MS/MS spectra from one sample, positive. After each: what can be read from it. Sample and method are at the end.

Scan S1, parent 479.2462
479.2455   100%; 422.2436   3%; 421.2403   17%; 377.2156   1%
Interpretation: Ion C20H40NaO11+, likely [M+Na]+ of C20H40O11; structure open. Another ion of the same compound would help confirm this. Estimated probability 0.91. RT = 7.7 min.
Annotated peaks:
  m/z 421.2403 C18H38NaO9+ loss of C2H2O2
  m/z 479.2455 precursor

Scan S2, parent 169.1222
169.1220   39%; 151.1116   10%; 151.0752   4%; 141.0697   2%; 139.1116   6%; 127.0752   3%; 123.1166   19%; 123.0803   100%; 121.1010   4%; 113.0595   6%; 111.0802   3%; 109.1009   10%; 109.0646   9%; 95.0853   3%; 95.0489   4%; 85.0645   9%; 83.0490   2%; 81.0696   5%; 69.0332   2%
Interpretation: Composition C10H17O2+; not identified further. Estimated probability 1.00. RT = 7.1 min.
Annotated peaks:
  m/z 81.0696 C6H9+ loss of C4H8O2
  m/z 85.0645 C5H9O+ loss of C5H8O
  m/z 95.0489 C6H7O+ loss of C4H10O
  m/z 109.0646 C7H9O+ loss of C3H8O
  m/z 109.1009 C8H13+ loss of C2H4O2
  m/z 113.0595 C6H9O2+ loss of C4H8
  m/z 123.0803 C8H11O+ loss of C2H6O
  m/z 123.1166 C9H15+ loss of CH2O2
  m/z 139.1116 C9H15O+ loss of CH2O
  m/z 151.1116 C10H15O+ loss of H2O
  m/z 169.1220 precursor

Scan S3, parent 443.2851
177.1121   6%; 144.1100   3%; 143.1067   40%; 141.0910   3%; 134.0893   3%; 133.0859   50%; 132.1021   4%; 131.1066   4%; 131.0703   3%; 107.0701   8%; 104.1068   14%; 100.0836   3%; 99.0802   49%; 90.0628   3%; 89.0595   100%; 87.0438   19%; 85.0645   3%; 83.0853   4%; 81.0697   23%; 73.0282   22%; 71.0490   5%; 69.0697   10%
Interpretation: Ion C20H43O10+, likely [M+H]+ of C20H42O10; structure open. Class: Organooxygen compounds. Estimated probability 0.93. RT = 7.5 min.
Annotated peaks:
  m/z 69.0697 C5H9+
  m/z 71.0490 C4H7O+
  m/z 73.0282 C3H5O2+
  m/z 81.0697 C6H9+
  m/z 83.0853 C6H11+
  m/z 87.0438 C4H7O2+
  m/z 89.0595 C4H9O2+
  m/z 99.0802 C6H11O+
  m/z 107.0701 C4H11O3+
  m/z 131.1066 C7H15O2+
  m/z 133.0859 C6H13O3+
  m/z 143.1067 C8H15O2+
  m/z 177.1121 C8H17O4+
Ranked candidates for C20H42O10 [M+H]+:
  CCC(CO)(COCCOCCOCCO)COCCOCCOCCOCCO (in silico) 0.08
  CCC(COCCOCCO)(COCCOCCO)COCCOCCOCCO 0.07
  CCC(O)COCCOCCOCCOCCOCCOCCOCCOCCO 0.04
  OCCOCCOCCOCCOCCCCC(O)COCCOCCOCCO (in silico) 0.03
  none of these 0.78

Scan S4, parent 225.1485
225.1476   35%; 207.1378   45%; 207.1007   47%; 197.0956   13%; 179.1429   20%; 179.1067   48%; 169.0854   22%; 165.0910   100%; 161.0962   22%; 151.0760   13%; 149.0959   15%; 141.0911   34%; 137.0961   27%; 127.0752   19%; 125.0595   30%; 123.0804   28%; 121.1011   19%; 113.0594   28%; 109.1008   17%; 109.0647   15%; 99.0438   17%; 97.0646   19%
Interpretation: Ion C13H21O3+, likely [M+H]+ of C13H20O3; structure open. Estimated probability 1.00. RT = 7.6 min.
Annotated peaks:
  m/z 97.0646 C6H9O+
  m/z 99.0438 C5H7O2+
  m/z 109.0647 C7H9O+
  m/z 109.1008 C8H13+
  m/z 113.0594 C6H9O2+
  m/z 121.1011 C9H13+
  m/z 123.0804 C8H11O+
  m/z 125.0595 C7H9O2+
  m/z 127.0752 C7H11O2+ loss of C6H10O
  m/z 137.0961 C9H13O+ loss of C4H8O2
  m/z 141.0911 C8H13O2+ loss of C5H8O
  m/z 149.0959 C10H13O+ loss of C3H8O2
  m/z 151.0760 C9H11O2+ loss of C4H10O
  m/z 161.0962 C11H13O+ loss of C2H8O2
  m/z 165.0910 C10H13O2+ loss of C3H8O
  m/z 169.0854 C9H13O3+ loss of C4H8
  m/z 179.1067 C11H15O2+ loss of C2H6O
  m/z 179.1429 C12H19O+ loss of CH2O2
  m/z 207.1378 C13H19O2+ loss of H2O
  m/z 225.1476 precursor

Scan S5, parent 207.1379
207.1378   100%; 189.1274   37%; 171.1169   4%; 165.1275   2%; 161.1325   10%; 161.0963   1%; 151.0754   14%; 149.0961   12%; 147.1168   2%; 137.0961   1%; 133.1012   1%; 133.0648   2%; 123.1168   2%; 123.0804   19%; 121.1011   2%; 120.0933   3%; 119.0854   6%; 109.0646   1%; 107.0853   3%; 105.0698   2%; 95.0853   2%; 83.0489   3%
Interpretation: Composition C13H19O2+; not identified further. Estimated probability 1.00. RT = 7.5 min.
Annotated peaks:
  m/z 83.0489 C5H7O+
  m/z 95.0853 C7H11+
  m/z 105.0698 C8H9+
  m/z 107.0853 C8H11+
  m/z 119.0854 C9H11+ loss of C4H8O2
  m/z 121.1011 C9H13+ loss of C4H6O2
  m/z 123.0804 C8H11O+ loss of C5H8O
  m/z 123.1168 C9H15+ loss of C4H4O2
  m/z 133.0648 C9H9O+ loss of C4H10O
  m/z 147.1168 C11H15+ loss of C2H4O2
  m/z 149.0961 C10H13O+ loss of C3H6O
  m/z 151.0754 C9H11O2+ loss of C4H8
  m/z 161.1325 C12H17+ loss of CH2O2
  m/z 165.1275 C11H17O+ loss of C2H2O
  m/z 171.1169 C13H15+ loss of 2 H2O
  m/z 189.1274 C13H17O+ loss of H2O
  m/z 207.1378 precursor
Ranked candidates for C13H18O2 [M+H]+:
  4-Oxo-b-ionone, CC(=O)C=CC1=C(C)C(=O)CCC1(C)C 0.07
  3,5,5-trimethyl-4-[(E)-3-oxobut-1-enyl]cyclohex-2-en-1-one, CC(=O)C=CC1C(C)=CC(=O)CC1(C)C 0.05
  CC1=CCC2(O1)C(C)=CC(=O)CC2(C)C 0.05
  none of these 0.83

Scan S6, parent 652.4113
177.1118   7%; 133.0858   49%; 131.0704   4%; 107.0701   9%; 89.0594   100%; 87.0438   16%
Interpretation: Formula C28H58O15, ion [M+NH4]+. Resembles HO-PEG14-OH (C(COCCOCCO)OCCOCCOCCOCCOCCOCCOCCOCCOCCOCCOCCO) but not peak for peak; possibly an isomer. RT = 7.5 min.
Annotated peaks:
  m/z 87.0438 C4H7O2+
  m/z 89.0594 C4H9O2+
  m/z 131.0704 C6H11O3+
  m/z 133.0858 C6H13O3+
  m/z 177.1118 C8H17O4+

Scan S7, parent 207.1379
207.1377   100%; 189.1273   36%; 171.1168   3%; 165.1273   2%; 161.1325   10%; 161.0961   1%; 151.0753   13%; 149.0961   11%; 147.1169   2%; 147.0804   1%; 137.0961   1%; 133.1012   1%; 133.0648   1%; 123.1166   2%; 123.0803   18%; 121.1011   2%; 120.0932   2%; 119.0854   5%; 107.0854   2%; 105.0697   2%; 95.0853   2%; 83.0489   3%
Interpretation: Composition C13H19O2+; not identified further. Estimated probability 1.00. RT = 7.7 min.
Annotated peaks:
  m/z 83.0489 C5H7O+
  m/z 95.0853 C7H11+
  m/z 105.0697 C8H9+
  m/z 107.0854 C8H11+
  m/z 119.0854 C9H11+ loss of C4H8O2
  m/z 121.1011 C9H13+ loss of C4H6O2
  m/z 123.0803 C8H11O+ loss of C5H8O
  m/z 123.1166 C9H15+ loss of C4H4O2
  m/z 147.1169 C11H15+ loss of C2H4O2
  m/z 149.0961 C10H13O+ loss of C3H6O
  m/z 151.0753 C9H11O2+ loss of C4H8
  m/z 161.1325 C12H17+ loss of CH2O2
  m/z 165.1273 C11H17O+ loss of C2H2O
  m/z 171.1168 C13H15+ loss of 2 H2O
  m/z 189.1273 C13H17O+ loss of H2O
  m/z 207.1377 precursor

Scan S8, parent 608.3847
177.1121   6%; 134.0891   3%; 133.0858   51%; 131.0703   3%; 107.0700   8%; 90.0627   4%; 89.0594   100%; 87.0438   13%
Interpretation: Tentative: HO-PEG13-OH (C26H54O14, [M+NH4]+), OCCOCCOCCOCCOCCOCCOCCOCCOCCOCCOCCOCCOCCO, or a close isomer. RT = 7.2 min.
Annotated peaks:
  m/z 87.0438 C4H7O2+
  m/z 89.0594 C4H9O2+
  m/z 133.0858 C6H13O3+
  m/z 177.1121 C8H17O4+

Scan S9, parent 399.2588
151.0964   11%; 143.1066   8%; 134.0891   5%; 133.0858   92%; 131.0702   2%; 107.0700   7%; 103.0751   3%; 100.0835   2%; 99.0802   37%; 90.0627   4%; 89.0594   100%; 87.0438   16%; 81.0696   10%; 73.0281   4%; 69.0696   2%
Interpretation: Ion C18H39O9+, likely [M+H]+ of C18H38O9; structure open. Class: Organooxygen compounds. Estimated probability 0.99. RT = 7.2 min.
Annotated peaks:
  m/z 81.0696 C6H9+
  m/z 87.0438 C4H7O2+
  m/z 89.0594 C4H9O2+
  m/z 99.0802 C6H11O+
  m/z 107.0700 C4H11O3+
  m/z 133.0858 C6H13O3+
  m/z 143.1066 C8H15O2+
  m/z 151.0964 C6H15O4+
Ranked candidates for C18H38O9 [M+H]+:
  CCC(CO)(COCCOCCOCCO)COCCOCCOCCO (in silico) 0.08
  CCC(COCCOCCO)(COCCOCCO)COCCOCCO 0.05
  none of these 0.87

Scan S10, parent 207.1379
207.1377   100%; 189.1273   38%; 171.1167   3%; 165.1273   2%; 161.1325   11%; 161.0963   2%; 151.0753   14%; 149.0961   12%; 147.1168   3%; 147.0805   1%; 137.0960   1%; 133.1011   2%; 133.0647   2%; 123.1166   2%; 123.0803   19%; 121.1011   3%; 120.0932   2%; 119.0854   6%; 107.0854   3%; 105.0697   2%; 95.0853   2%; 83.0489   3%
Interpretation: Composition C13H19O2+; not identified further. Estimated probability 1.00. RT = 7.5 min.
Annotated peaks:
  m/z 83.0489 C5H7O+
  m/z 95.0853 C7H11+
  m/z 105.0697 C8H9+
  m/z 107.0854 C8H11+
  m/z 119.0854 C9H11+ loss of C4H8O2
  m/z 121.1011 C9H13+ loss of C4H6O2
  m/z 123.0803 C8H11O+ loss of C5H8O
  m/z 123.1166 C9H15+ loss of C4H4O2
  m/z 133.0647 C9H9O+ loss of C4H10O
  m/z 133.1011 C10H13+ loss of C3H6O2
  m/z 147.1168 C11H15+ loss of C2H4O2
  m/z 149.0961 C10H13O+ loss of C3H6O
  m/z 151.0753 C9H11O2+ loss of C4H8
  m/z 161.0963 C11H13O+ loss of C2H6O
  m/z 161.1325 C12H17+ loss of CH2O2
  m/z 165.1273 C11H17O+ loss of C2H2O
  m/z 171.1167 C13H15+ loss of 2 H2O
  m/z 189.1273 C13H17O+ loss of H2O
  m/z 207.1377 precursor
Ranked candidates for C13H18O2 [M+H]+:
  4-Oxo-b-ionone, CC(=O)C=CC1=C(C)C(=O)CCC1(C)C 0.07
  3,5,5-trimethyl-4-[(E)-3-oxobut-1-enyl]cyclohex-2-en-1-one, CC(=O)C=CC1C(C)=CC(=O)CC1(C)C 0.05
  CC1=CCC2(O1)C(C)=CC(=O)CC2(C)C 0.05
  none of these 0.83

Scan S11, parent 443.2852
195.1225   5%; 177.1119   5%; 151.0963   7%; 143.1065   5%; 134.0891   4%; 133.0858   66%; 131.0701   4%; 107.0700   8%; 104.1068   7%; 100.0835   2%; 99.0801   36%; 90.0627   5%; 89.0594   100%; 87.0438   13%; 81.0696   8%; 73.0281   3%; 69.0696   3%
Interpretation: Ion C20H43O10+, likely [M+H]+ of C20H42O10; structure open. Class: Organooxygen compounds. Estimated probability 0.90. RT = 7.6 min.
Annotated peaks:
  m/z 81.0696 C6H9+
  m/z 87.0438 C4H7O2+
  m/z 89.0594 C4H9O2+
  m/z 99.0801 C6H11O+
  m/z 107.0700 C4H11O3+
  m/z 133.0858 C6H13O3+
  m/z 143.1065 C8H15O2+
  m/z 151.0963 C6H15O4+
  m/z 177.1119 C8H17O4+
  m/z 195.1225 C8H19O5+

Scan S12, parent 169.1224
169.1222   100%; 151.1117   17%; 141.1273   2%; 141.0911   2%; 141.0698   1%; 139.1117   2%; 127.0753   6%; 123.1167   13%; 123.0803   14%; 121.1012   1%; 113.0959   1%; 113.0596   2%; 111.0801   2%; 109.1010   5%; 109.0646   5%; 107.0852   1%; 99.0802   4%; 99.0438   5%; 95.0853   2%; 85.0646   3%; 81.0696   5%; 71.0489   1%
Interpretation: Composition C10H17O2+; not identified further. Estimated probability 1.00. RT = 7.6 min.
Annotated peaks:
  m/z 71.0489 C4H7O+ loss of C6H10O
  m/z 81.0696 C6H9+ loss of C4H8O2
  m/z 85.0646 C5H9O+ loss of C5H8O
  m/z 95.0853 C7H11+ loss of C3H6O2
  m/z 99.0438 C5H7O2+ loss of C5H10
  m/z 99.0802 C6H11O+ loss of C4H6O
  m/z 107.0852 C8H11+ loss of C2H6O2
  m/z 109.0646 C7H9O+ loss of C3H8O
  m/z 109.1010 C8H13+ loss of C2H4O2
  m/z 111.0801 C7H11O+ loss of C3H6O
  m/z 113.0596 C6H9O2+ loss of C4H8
  m/z 113.0959 C7H13O+ loss of C3H4O
  m/z 121.1012 C9H13+ loss of CH4O2
  m/z 123.0803 C8H11O+ loss of C2H6O
  m/z 123.1167 C9H15+ loss of CH2O2
  m/z 127.0753 C7H11O2+ loss of C3H6
  m/z 139.1117 C9H15O+ loss of CH2O
  m/z 141.0911 C8H13O2+ loss of C2H4
  m/z 141.1273 C9H17O+ loss of CO
  m/z 151.1117 C10H15O+ loss of H2O
  m/z 169.1222 precursor

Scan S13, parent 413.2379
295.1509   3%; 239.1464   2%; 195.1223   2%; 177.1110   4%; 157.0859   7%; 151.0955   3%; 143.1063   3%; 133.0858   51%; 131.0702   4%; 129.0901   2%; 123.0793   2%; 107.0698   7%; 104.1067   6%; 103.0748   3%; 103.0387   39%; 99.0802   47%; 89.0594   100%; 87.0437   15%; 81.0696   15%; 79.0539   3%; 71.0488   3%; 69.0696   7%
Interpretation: Ion C18H37O10+, likely [M+H]+ of C18H36O10; structure open. Estimated probability 0.97. RT = 7.3 min.
Annotated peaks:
  m/z 69.0696 C5H9+
  m/z 81.0696 C6H9+
  m/z 87.0437 C4H7O2+
  m/z 89.0594 C4H9O2+
  m/z 99.0802 C6H11O+
  m/z 103.0387 C4H7O3+
  m/z 107.0698 C4H11O3+
  m/z 131.0702 C6H11O3+
  m/z 133.0858 C6H13O3+
  m/z 157.0859 C8H13O3+
  m/z 177.1110 C8H17O4+

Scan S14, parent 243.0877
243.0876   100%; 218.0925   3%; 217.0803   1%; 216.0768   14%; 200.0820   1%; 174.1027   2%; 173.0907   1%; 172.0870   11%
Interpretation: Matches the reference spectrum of lumichrome. Formula C12H10N4O2, ion [M+H]+, structure c1(=O)[nH]c(=O)c2nc3cc(C)c(C)cc3nc2[nH]1. A positional isomer or stereoisomer could give the same spectrum. RT = 7.7 min.
Annotated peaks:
  m/z 172.0870 C10H10N3+ loss of C2HNO2
  m/z 200.0820 C11H10N3O+ loss of HNCO
  m/z 216.0768 C11H10N3O2+ loss of HCN
  m/z 243.0876 precursor

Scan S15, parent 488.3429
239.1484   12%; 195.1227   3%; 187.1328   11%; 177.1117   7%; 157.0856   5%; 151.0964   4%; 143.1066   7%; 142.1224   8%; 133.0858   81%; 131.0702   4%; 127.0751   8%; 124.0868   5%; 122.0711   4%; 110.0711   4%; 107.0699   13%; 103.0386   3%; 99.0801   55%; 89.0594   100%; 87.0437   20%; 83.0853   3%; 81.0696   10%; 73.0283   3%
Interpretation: Composition C22H50NO10+; not identified further. Class: Organooxygen compounds. Estimated probability 0.99. RT = 7.5 min.
Annotated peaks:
  m/z 81.0696 C6H9+
  m/z 87.0437 C4H7O2+
  m/z 89.0594 C4H9O2+
  m/z 99.0801 C6H11O+
  m/z 107.0699 C4H11O3+
  m/z 127.0751 C7H11O2+
  m/z 131.0702 C6H11O3+
  m/z 133.0858 C6H13O3+
  m/z 143.1066 C8H15O2+
  m/z 157.0856 C8H13O3+
  m/z 177.1117 C8H17O4+
  m/z 187.1328 C10H19O3+
  m/z 239.1484 C10H23O6+

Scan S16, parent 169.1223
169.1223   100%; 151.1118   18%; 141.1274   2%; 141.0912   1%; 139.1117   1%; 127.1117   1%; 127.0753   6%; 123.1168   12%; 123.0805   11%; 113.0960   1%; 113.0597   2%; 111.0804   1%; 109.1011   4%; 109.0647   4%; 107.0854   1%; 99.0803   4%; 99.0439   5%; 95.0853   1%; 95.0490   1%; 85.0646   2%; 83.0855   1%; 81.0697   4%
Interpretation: Composition C10H17O2+; not identified further. Estimated probability 1.00. RT = 7.6 min.
Annotated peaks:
  m/z 81.0697 C6H9+ loss of C4H8O2
  m/z 83.0855 C6H11+ loss of C4H6O2
  m/z 85.0646 C5H9O+ loss of C5H8O
  m/z 95.0490 C6H7O+ loss of C4H10O
  m/z 95.0853 C7H11+ loss of C3H6O2
  m/z 99.0439 C5H7O2+ loss of C5H10
  m/z 99.0803 C6H11O+ loss of C4H6O
  m/z 107.0854 C8H11+ loss of C2H6O2
  m/z 109.0647 C7H9O+ loss of C3H8O
  m/z 109.1011 C8H13+ loss of C2H4O2
  m/z 111.0804 C7H11O+ loss of C3H6O
  m/z 113.0597 C6H9O2+ loss of C4H8
  m/z 113.0960 C7H13O+ loss of C3H4O
  m/z 123.0805 C8H11O+ loss of C2H6O
  m/z 123.1168 C9H15+ loss of CH2O2
  m/z 127.0753 C7H11O2+ loss of C3H6
  m/z 127.1117 C8H15O+ loss of C2H2O
  m/z 139.1117 C9H15O+ loss of CH2O
  m/z 141.0912 C8H13O2+ loss of C2H4
  m/z 141.1274 C9H17O+ loss of CO
  m/z 151.1118 C10H15O+ loss of H2O
  m/z 169.1223 precursor

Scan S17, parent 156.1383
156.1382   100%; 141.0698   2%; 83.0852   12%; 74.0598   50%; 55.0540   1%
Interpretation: Ion C9H18NO+, likely [M+H]+ of C9H17NO; structure open. Estimated probability 0.97. RT = 7.7 min.
Annotated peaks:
  m/z 74.0598 C3H8NO+ loss of C6H10
  m/z 83.0852 C6H11+ loss of C3H7NO
  m/z 156.1382 precursor
Ranked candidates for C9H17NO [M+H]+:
  N-cyclohexylpropanamide, CCC(=O)NC1CCCCC1 0.48
  none of these 0.52

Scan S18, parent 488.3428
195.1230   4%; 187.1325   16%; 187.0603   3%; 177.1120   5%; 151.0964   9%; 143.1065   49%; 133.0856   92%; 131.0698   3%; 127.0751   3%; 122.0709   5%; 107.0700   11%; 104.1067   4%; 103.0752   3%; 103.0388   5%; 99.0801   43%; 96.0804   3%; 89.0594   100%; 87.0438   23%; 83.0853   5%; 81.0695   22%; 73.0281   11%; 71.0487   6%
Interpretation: Ion C22H50NO10+, likely [M+NH4]+ of C22H46O10; structure open. Class: Organooxygen compounds. Estimated probability 0.98. RT = 7.7 min.
Annotated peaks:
  m/z 71.0487 C4H7O+
  m/z 73.0281 C3H5O2+
  m/z 81.0695 C6H9+
  m/z 83.0853 C6H11+
  m/z 87.0438 C4H7O2+
  m/z 89.0594 C4H9O2+
  m/z 99.0801 C6H11O+
  m/z 103.0388 C4H7O3+
  m/z 107.0700 C4H11O3+
  m/z 133.0856 C6H13O3+
  m/z 143.1065 C8H15O2+
  m/z 151.0964 C6H15O4+
  m/z 177.1120 C8H17O4+
  m/z 187.1325 C10H19O3+
  m/z 195.1230 C8H19O5+

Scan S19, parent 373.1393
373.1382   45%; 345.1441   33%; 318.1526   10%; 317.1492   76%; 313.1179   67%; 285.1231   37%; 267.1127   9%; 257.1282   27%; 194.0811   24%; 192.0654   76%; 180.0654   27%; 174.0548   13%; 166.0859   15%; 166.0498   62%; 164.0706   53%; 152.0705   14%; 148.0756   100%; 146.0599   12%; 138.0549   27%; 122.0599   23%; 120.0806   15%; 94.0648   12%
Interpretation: Best ion formula, uncertain: C19H21N2O6+. Estimated probability 0.56. RT = 7.3 min.
Annotated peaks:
  m/z 94.0648 C6H8N+
  m/z 120.0806 C8H10N+
  m/z 122.0599 C7H8NO+
  m/z 138.0549 C7H8NO2+
  m/z 146.0599 C9H8NO+
  m/z 148.0756 C9H10NO+
  m/z 152.0705 C8H10NO2+
  m/z 164.0706 C9H10NO2+
  m/z 166.0498 C8H8NO3+
  m/z 166.0859 C9H12NO2+
  m/z 174.0548 C10H8NO2+
  m/z 180.0654 C9H10NO3+
  m/z 192.0654 C10H10NO3+
  m/z 194.0811 C10H12NO3+
  m/z 257.1282 C15H17N2O2+
  m/z 267.1127 C16H15N2O2+
  m/z 285.1231 C16H17N2O3+ loss of C3H4O3
  m/z 313.1179 C17H17N2O4+ loss of C2H4O2
  m/z 317.1492 C17H21N2O4+ loss of C2O2
  m/z 345.1441 C18H21N2O5+ loss of CO
  m/z 373.1382 precursor

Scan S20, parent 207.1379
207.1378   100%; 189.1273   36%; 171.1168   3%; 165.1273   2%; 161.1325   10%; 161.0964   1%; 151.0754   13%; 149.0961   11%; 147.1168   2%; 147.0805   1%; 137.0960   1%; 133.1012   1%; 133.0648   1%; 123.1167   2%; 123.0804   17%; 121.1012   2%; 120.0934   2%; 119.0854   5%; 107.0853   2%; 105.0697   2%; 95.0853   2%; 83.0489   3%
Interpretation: Composition C13H19O2+; not identified further. Estimated probability 1.00. RT = 7.6 min.
Annotated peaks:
  m/z 83.0489 C5H7O+
  m/z 95.0853 C7H11+
  m/z 105.0697 C8H9+
  m/z 107.0853 C8H11+
  m/z 119.0854 C9H11+ loss of C4H8O2
  m/z 121.1012 C9H13+ loss of C4H6O2
  m/z 123.0804 C8H11O+ loss of C5H8O
  m/z 123.1167 C9H15+ loss of C4H4O2
  m/z 147.1168 C11H15+ loss of C2H4O2
  m/z 149.0961 C10H13O+ loss of C3H6O
  m/z 151.0754 C9H11O2+ loss of C4H8
  m/z 161.1325 C12H17+ loss of CH2O2
  m/z 165.1273 C11H17O+ loss of C2H2O
  m/z 171.1168 C13H15+ loss of 2 H2O
  m/z 189.1273 C13H17O+ loss of H2O
  m/z 207.1378 precursor

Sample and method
Source: Ostreopsis
Acquired on: LTQ Orbitrap Elite
Run details: extract: PPL solid phase extraction at pH 8; material: culture supernatant
Title: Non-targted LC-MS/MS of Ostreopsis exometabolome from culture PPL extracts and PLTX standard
